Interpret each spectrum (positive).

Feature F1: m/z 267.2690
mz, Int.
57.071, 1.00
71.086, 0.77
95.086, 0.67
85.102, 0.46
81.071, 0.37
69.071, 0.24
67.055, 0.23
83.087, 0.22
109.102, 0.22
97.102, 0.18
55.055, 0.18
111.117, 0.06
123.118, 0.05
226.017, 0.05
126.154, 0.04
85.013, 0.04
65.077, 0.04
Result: Ion formula C18H35O+; adduct and structure open. Class: Fatty Acyls. (p = 1.00). Observed at 80.7 min.

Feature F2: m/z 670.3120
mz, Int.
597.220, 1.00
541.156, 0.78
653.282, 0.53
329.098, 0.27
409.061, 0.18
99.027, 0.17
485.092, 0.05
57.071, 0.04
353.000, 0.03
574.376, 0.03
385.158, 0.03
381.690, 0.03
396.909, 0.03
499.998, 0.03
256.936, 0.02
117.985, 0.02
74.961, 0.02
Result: Level 4: C27H53NO14S | [M+Na]+. Observed at 80.7 min.

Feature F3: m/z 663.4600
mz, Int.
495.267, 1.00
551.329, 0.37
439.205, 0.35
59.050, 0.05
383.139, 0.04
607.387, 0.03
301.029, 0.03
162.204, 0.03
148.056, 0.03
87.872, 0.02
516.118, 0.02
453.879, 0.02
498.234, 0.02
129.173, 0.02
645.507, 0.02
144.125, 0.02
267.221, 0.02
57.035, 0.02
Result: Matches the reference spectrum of Tris(2,4-di-tert-butylphenyl)phosphate. Formula C42H63O4P, ion [M+H]+, structure CC(C)(C)c1cc(C(C)(C)C)ccc1OP(=O)(Oc1ccc(C(C)(C)C)cc1C(C)(C)C)Oc1ccc(C(C)(C)C)cc1C(C)(C)C. No standard was run, so an isomer is possible. Compound class: Organic acids and derivatives / Organic phosphoric acids and derivatives. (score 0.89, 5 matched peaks). Observed at 80.8 min.

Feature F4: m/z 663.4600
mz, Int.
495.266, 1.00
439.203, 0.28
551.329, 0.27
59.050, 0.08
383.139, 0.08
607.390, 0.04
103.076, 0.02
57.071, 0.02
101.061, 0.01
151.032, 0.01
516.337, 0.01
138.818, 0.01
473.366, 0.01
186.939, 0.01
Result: Putatively Tris(2,4-di-tert-butylphenyl)phosphate (C42H63O4P, [M+H]+): O(c1ccc(C(C)(C)C)cc1C(C)(C)C)P(=O)(Oc1ccc(C(C)(C)C)cc1C(C)(C)C)Oc1ccc(C(C)(C)C)cc1C(C)(C)C Isomers are not excluded. Compound class: Organic phosphoric acids and derivatives. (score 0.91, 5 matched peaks). Observed at 81.3 min.

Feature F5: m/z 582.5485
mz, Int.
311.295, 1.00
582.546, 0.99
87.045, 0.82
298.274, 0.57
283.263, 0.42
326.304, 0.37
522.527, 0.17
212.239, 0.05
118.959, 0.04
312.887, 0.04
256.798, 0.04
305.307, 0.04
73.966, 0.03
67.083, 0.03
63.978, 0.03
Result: Best ion formula, uncertain: C36H72NO4+. Class: Fatty Acyls. (p = 0.85). Observed at 81.5 min.

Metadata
Species: Streptomyces coelicolor
Mass spectrometer: Diones UltiMate 3000
Preparation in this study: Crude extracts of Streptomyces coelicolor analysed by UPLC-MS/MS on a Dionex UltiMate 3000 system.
Study: Streptomyces data August 2019
Tags: Streptomyces
